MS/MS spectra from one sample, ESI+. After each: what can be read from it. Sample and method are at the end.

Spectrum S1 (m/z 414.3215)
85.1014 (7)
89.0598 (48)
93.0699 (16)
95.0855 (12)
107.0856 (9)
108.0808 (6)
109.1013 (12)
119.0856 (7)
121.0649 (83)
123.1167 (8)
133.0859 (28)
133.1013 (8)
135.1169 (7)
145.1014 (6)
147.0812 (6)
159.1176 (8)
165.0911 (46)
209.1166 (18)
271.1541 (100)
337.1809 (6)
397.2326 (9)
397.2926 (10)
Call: Composition C23H44NO5+; not identified further. Observed at 10.7 min.
Peak formulas, by exact mass: 271.1541 C14H23O5+ | 209.1166 C12H17O3+ | 165.0911 C10H13O2+ | 159.1176 C12H15+ | 147.0812 C10H11O+ | 145.1014 C11H13+ | 135.1169 C10H15+ | 133.1013 C10H13+ | 123.1167 C9H15+ | 121.0649 C8H9O+ | 119.0856 C9H11+ | 109.1013 C8H13+ | 107.0856 C8H11+ | 95.0855 C7H11+ | 93.0699 C7H9+ | 85.1014 C6H13+

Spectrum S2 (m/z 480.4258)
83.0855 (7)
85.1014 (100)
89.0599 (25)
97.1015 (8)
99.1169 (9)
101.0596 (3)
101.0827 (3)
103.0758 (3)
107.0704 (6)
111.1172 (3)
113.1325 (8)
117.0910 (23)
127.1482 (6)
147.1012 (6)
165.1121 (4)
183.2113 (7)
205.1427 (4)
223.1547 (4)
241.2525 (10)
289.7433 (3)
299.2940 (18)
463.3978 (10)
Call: Likely formula C26H54O6 ([M+NH4]+, ion C26H58NO6+). Likely class: Organooxygen compounds. Observed at 11.6 min.
Peak formulas, by exact mass: 241.2525 C16H33O+ | 223.1547 C10H23O5+ | 183.2113 C13H27+ | 147.1012 C7H15O3+ | 127.1482 C9H19+ | 117.0910 C6H13O2+ | 113.1325 C8H17+ | 107.0704 C4H11O3+ | 99.1169 C7H15+ | 97.1015 C7H13+ | 85.1014 C6H13+ | 83.0855 C6H11+
Chance of each structure for C26H54O6 [M+NH4]+: CCCCCCCCCCCCCOCC(C)OCC(C)OCC(C)OCCOCCO (0.47) | none of these (0.53)

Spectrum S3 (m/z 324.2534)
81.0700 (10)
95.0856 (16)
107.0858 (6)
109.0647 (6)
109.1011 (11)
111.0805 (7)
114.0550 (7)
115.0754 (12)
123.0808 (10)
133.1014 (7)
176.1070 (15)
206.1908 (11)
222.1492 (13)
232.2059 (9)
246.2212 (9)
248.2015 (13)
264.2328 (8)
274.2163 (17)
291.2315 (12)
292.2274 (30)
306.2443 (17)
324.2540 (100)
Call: Composition C19H34NO3+; not identified further. Observed at 10.8 min.
Peak formulas, by exact mass: 324.2540 precursor | 292.2274 C18H30NO2+ | 274.2163 C18H28NO+ | 264.2328 C17H30NO+ | 248.2015 C16H26NO+ | 246.2212 C17H28N+ | 232.2059 C16H26N+ | 222.1492 C13H20NO2+ | 206.1908 C14H24N+ | 176.1070 C11H14NO+ | 133.1014 C10H13+ | 123.0808 C8H11O+ | 115.0754 C6H11O2+ | 114.0550 C5H8NO2+ | 111.0805 C7H11O+ | 109.1011 C8H13+ | 109.0647 C7H9O+ | 107.0858 C8H11+ | 95.0856 C7H11+ | 81.0700 C6H9+

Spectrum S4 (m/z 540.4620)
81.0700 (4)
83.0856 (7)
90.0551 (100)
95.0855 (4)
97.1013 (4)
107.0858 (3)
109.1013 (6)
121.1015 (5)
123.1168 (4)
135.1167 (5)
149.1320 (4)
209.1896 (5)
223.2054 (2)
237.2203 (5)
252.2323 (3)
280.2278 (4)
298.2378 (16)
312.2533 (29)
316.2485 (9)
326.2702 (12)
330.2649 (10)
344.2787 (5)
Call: Likely formula C32H61NO5 ([M+H]+, ion C32H62NO5+). Likely class: Carboxylic acids and derivatives. Observed at 11.6 min.
Peak formulas, by exact mass: 330.2649 C18H36NO4+ | 326.2702 C19H36NO3+ | 316.2485 C17H34NO4+ | 312.2533 C18H34NO3+ | 298.2378 C17H32NO3+ | 209.1896 C14H25O+ | 135.1167 C10H15+ | 123.1168 C9H15+ | 121.1015 C9H13+ | 109.1013 C8H13+ | 90.0551 C3H8NO2+ | 83.0856 C6H11+

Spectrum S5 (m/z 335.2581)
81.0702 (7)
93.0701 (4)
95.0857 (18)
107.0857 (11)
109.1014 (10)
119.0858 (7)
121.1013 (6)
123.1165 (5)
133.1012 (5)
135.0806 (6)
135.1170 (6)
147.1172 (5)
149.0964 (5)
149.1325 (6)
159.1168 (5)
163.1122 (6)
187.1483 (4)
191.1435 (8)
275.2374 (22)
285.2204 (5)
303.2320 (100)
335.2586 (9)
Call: Likely formula C21H34O3 ([M+H]+, ion C21H35O3+). Observed at 10.9 min.
Peak formulas, by exact mass: 335.2586 precursor | 303.2320 C20H31O2+ | 275.2374 C19H31O+ | 191.1435 C13H19O+ | 163.1122 C11H15O+ | 159.1168 C12H15+ | 149.1325 C11H17+ | 149.0964 C10H13O+ | 147.1172 C11H15+ | 135.1170 C10H15+ | 135.0806 C9H11O+ | 133.1012 C10H13+ | 123.1165 C9H15+ | 121.1013 C9H13+ | 119.0858 C9H11+ | 109.1014 C8H13+ | 107.0857 C8H11+ | 95.0857 C7H11+ | 93.0701 C7H9+ | 81.0702 C6H9+

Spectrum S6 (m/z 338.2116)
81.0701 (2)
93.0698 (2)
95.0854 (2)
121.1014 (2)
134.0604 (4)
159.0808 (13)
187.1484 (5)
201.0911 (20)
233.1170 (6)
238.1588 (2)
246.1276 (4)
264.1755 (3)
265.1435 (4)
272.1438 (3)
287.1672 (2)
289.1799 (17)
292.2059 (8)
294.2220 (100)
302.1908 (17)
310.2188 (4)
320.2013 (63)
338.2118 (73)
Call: Composition C22H28NO2+; not identified further. Observed at 10.6 min.
Peak formulas, by exact mass: 338.2118 precursor | 320.2013 C22H26NO+ | 302.1908 C22H24N+ | 294.2220 C21H28N+ | 292.2059 C21H26N+ | 201.0911 C13H13O2+ | 187.1484 C14H19+ | 159.0808 C11H11O+ | 134.0604 C8H8NO+

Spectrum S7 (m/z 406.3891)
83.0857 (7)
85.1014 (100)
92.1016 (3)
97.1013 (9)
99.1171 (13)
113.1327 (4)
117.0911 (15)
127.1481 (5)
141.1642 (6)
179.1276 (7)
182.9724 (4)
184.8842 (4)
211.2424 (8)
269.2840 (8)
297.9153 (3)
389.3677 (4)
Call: Likely formula C23H48O4 ([M+NH4]+, ion C23H52NO4+). Observed at 12.0 min.
Peak formulas, by exact mass: 211.2424 C15H31+ | 179.1276 C8H19O4+ | 141.1642 C10H21+ | 127.1481 C9H19+ | 117.0911 C6H13O2+ | 99.1171 C7H15+ | 97.1013 C7H13+ | 85.1014 C6H13+ | 83.0857 C6H11+

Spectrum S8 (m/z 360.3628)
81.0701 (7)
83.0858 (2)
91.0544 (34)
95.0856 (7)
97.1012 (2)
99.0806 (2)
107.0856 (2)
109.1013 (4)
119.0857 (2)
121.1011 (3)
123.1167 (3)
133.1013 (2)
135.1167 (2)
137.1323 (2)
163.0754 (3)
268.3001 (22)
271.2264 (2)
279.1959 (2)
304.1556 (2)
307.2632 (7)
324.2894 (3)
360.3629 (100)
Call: Cetalkonium, CCCCCCCCCCCCCCCC[N+](C)(C)Cc1ccccc1 or a close isomer (C25H46N, [M]+). Likely class: Benzene and substituted derivatives. Observed at 10.7 min.
Peak formulas, by exact mass: 360.3629 precursor | 268.3001 C18H38N+ | 137.1323 C10H17+ | 135.1167 C10H15+ | 133.1013 C10H13+ | 123.1167 C9H15+ | 121.1011 C9H13+ | 119.0857 C9H11+ | 109.1013 C8H13+ | 107.0856 C8H11+ | 97.1012 C7H13+ | 95.0856 C7H11+ | 91.0544 C7H7+ | 83.0858 C6H11+ | 81.0701 C6H9+
Chance of each structure for C25H46N [M]+: Cetalkonium, CCCCCCCCCCCCCCCC[N+](C)(C)Cc1ccccc1 (0.45) | none of these (0.55)

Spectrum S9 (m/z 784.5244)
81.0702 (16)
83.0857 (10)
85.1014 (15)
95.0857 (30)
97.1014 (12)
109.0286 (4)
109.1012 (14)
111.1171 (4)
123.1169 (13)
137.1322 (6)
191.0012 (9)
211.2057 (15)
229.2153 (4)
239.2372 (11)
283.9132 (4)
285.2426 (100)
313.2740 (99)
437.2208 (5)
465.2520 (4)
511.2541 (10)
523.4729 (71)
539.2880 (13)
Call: Lipid: SQDG 14:0_16:0 (C39H74O12S, [M+NH4]+). Observed at 13.0 min.
Peak formulas, by exact mass: 539.2880 C25H47O10S+ | 523.4729 C33H63O4+ | 465.2520 C22H41O8S+ | 437.2208 C20H37O8S+ | 313.2740 C19H37O3+ | 285.2426 C17H33O3+ | 239.2372 C16H31O+ | 211.2057 C14H27O+ | 191.0012 C6H7O5S+ | 137.1322 C10H17+ | 123.1169 C9H15+ | 111.1171 C8H15+ | 109.1012 C8H13+ | 109.0286 C6H5O2+ | 97.1014 C7H13+ | 95.0857 C7H11+ | 85.1014 C6H13+ | 83.0857 C6H11+ | 81.0702 C6H9+

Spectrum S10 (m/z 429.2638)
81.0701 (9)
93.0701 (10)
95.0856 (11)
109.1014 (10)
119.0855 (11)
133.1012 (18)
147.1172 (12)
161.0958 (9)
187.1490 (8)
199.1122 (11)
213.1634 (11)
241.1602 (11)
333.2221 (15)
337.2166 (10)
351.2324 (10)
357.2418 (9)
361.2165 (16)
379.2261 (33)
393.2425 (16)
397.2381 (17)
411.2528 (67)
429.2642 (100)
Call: Composition C26H37O5+; not identified further. Observed at 10.8 min.
Peak formulas, by exact mass: 429.2642 precursor | 411.2528 C26H35O4+ | 397.2381 C25H33O4+ | 393.2425 C26H33O3+ | 379.2261 C25H31O3+ | 361.2165 C25H29O2+ | 357.2418 C23H33O3+ | 351.2324 C24H31O2+ | 337.2166 C23H29O2+ | 333.2221 C24H29O+ | 213.1634 C16H21+ | 199.1122 C14H15O+ | 187.1490 C14H19+ | 161.0958 C11H13O+ | 147.1172 C11H15+ | 133.1012 C10H13+ | 119.0855 C9H11+ | 109.1014 C8H13+ | 95.0856 C7H11+ | 93.0701 C7H9+ | 81.0701 C6H9+

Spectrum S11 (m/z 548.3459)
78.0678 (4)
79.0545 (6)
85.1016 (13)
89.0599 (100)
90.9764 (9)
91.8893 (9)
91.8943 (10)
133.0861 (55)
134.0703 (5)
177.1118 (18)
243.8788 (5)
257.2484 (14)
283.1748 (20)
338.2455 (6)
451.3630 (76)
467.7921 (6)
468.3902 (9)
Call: Likely formula C24H50O10S ([M+NH4]+, ion C24H54NO10S+). Likely class: Organic sulfuric acids and derivatives. Observed at 13.0 min.
Peak formulas, by exact mass: 451.3630 C24H51O7+ | 283.1748 C12H27O7+ | 257.2484 C16H33O2+ | 177.1118 C8H17O4+ | 133.0861 C6H13O3+ | 89.0599 C4H9O2+ | 85.1016 C6H13+ | 79.0545 C6H7+
Chance of each structure for C24H50O10S [M+NH4]+: CCCCCCCCCCCCOCCOCCOCCOCCOCCOCCOS(=O)(=O)O (0.30) | none of these (0.70)

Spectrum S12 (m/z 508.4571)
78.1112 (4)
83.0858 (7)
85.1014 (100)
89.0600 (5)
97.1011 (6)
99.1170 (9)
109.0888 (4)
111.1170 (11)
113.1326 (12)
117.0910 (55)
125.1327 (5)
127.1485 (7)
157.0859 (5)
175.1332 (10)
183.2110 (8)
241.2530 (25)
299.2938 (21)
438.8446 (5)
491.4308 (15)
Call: Likely formula C28H58O6 ([M+NH4]+, ion C28H62NO6+). Likely class: Organooxygen compounds. Observed at 12.3 min.
Peak formulas, by exact mass: 491.4308 C28H59O6+ | 241.2530 C16H33O+ | 183.2110 C13H27+ | 175.1332 C9H19O3+ | 157.0859 C8H13O3+ | 127.1485 C9H19+ | 125.1327 C9H17+ | 117.0910 C6H13O2+ | 113.1326 C8H17+ | 111.1170 C8H15+ | 99.1170 C7H15+ | 97.1011 C7H13+ | 85.1014 C6H13+ | 83.0858 C6H11+
Chance of each structure for C28H58O6 [M+NH4]+: CCCCCCCCCCCCCOCC(C)OCC(C)OCC(C)OCC(C)OCC(C)O (in silico) (0.17) | none of these (0.83)

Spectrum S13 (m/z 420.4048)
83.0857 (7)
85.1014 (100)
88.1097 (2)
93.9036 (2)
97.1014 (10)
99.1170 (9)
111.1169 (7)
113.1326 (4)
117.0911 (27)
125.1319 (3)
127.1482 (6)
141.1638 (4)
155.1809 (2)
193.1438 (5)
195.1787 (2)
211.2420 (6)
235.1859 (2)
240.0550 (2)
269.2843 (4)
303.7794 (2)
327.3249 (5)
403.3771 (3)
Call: Likely formula C24H50O4 ([M+NH4]+, ion C24H54NO4+). Observed at 12.4 min.
Peak formulas, by exact mass: 211.2420 C15H31+ | 193.1438 C9H21O4+ | 141.1638 C10H21+ | 127.1482 C9H19+ | 117.0911 C6H13O2+ | 113.1326 C8H17+ | 111.1169 C8H15+ | 99.1170 C7H15+ | 97.1014 C7H13+ | 85.1014 C6H13+ | 83.0857 C6H11+
Chance of each structure for C24H50O4 [M+NH4]+: CCCCCCCCCCCCCCCOCC(C)OCC(C)OCC(C)O (in silico) (0.15) | 2-[2-(2-pentadecoxypropoxy)propoxy]propan-1-ol, CCCCCCCCCCCCCCCOC(C)COC(C)COC(C)CO (0.05) | none of these (0.80)

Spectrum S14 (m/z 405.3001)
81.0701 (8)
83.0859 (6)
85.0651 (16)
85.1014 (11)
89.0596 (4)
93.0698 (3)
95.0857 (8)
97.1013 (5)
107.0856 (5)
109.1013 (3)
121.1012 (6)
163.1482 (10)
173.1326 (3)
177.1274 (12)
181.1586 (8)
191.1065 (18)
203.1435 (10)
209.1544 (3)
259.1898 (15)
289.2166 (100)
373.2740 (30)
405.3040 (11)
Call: Composition C25H41O4+; not identified further. Observed at 11.4 min.
Peak formulas, by exact mass: 405.3040 precursor | 373.2740 C24H37O3+ | 289.2166 C19H29O2+ | 259.1898 C14H27O4+ | 203.1435 C14H19O+ | 191.1065 C12H15O2+ | 181.1586 C12H21O+ | 177.1274 C12H17O+ | 163.1482 C12H19+ | 121.1012 C9H13+ | 107.0856 C8H11+ | 97.1013 C7H13+ | 95.0857 C7H11+ | 85.1014 C6H13+ | 85.0651 C5H9O+ | 83.0859 C6H11+ | 81.0701 C6H9+

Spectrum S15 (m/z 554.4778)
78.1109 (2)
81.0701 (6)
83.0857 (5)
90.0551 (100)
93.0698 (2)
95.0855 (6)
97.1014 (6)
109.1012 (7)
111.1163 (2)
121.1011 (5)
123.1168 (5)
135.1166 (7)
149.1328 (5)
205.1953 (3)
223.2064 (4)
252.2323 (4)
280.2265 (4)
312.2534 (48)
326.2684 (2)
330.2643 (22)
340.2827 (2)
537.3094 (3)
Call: Likely formula C33H63NO5 ([M+H]+, ion C33H64NO5+). Likely class: Carboxylic acids and derivatives. Observed at 12.1 min.
Peak formulas, by exact mass: 330.2643 C18H36NO4+ | 312.2534 C18H34NO3+ | 252.2323 C16H30NO+ | 223.2064 C15H27O+ | 149.1328 C11H17+ | 135.1166 C10H15+ | 123.1168 C9H15+ | 121.1011 C9H13+ | 109.1012 C8H13+ | 97.1014 C7H13+ | 95.0855 C7H11+ | 90.0551 C3H8NO2+ | 83.0857 C6H11+ | 81.0701 C6H9+
Chance of each structure for C33H63NO5 [M+H]+: COC(=O)CNC(=O)CC(CCCCCCCCCC(C)C)OC(=O)CCCCCCCCCCCC(C)C (in silico) (0.21) | none of these (0.79)

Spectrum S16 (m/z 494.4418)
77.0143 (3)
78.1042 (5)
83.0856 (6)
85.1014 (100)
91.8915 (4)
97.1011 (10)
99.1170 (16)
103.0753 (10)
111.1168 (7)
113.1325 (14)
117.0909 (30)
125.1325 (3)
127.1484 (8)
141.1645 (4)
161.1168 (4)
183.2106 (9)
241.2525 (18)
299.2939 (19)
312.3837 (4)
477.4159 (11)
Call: Likely formula C27H56O6 ([M+NH4]+, ion C27H60NO6+). Likely class: Organooxygen compounds. Observed at 11.9 min.
Peak formulas, by exact mass: 477.4159 C27H57O6+ | 241.2525 C16H33O+ | 183.2106 C13H27+ | 161.1168 C8H17O3+ | 127.1484 C9H19+ | 117.0909 C6H13O2+ | 113.1325 C8H17+ | 111.1168 C8H15+ | 103.0753 C5H11O2+ | 99.1170 C7H15+ | 97.1011 C7H13+ | 85.1014 C6H13+ | 83.0856 C6H11+

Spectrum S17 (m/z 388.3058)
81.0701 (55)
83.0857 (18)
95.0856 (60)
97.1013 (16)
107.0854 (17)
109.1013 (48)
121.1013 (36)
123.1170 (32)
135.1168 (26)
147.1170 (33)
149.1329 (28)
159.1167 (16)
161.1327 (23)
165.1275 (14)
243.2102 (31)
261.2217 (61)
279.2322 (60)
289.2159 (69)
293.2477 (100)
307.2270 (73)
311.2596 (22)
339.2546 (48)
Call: Likely formula C21H38O5 ([M+NH4]+, ion C21H42NO5+). Observed at 10.7 min.
Peak formulas, by exact mass: 307.2270 C19H31O3+ | 293.2477 C19H33O2+ | 289.2159 C19H29O2+ | 279.2322 C18H31O2+ | 261.2217 C18H29O+ | 243.2102 C18H27+ | 165.1275 C11H17O+ | 161.1327 C12H17+ | 159.1167 C12H15+ | 149.1329 C11H17+ | 147.1170 C11H15+ | 135.1168 C10H15+ | 123.1170 C9H15+ | 121.1013 C9H13+ | 109.1013 C8H13+ | 107.0854 C8H11+ | 97.1013 C7H13+ | 95.0856 C7H11+ | 83.0857 C6H11+ | 81.0701 C6H9+

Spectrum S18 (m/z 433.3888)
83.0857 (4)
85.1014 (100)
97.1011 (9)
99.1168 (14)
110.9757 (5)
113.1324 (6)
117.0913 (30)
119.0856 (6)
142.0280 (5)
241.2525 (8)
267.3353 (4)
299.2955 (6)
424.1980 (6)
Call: Composition C25H53O5+; not identified further. Likely class: Organooxygen compounds. Observed at 12.0 min.
Peak formulas, by exact mass: 299.2955 C19H39O2+ | 241.2525 C16H33O+ | 119.0856 C9H11+ | 117.0913 C6H13O2+ | 113.1324 C8H17+ | 99.1168 C7H15+ | 97.1011 C7H13+ | 85.1014 C6H13+

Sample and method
Source given for the study: Ocean Environmental Samples
Acquired on: Q Exactive
Study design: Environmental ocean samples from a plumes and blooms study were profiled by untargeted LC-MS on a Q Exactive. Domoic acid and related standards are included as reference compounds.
Method: Q Exactive LC-MS
Data set: 220420 PlumesBlooms EnvMetabOrbi
Repository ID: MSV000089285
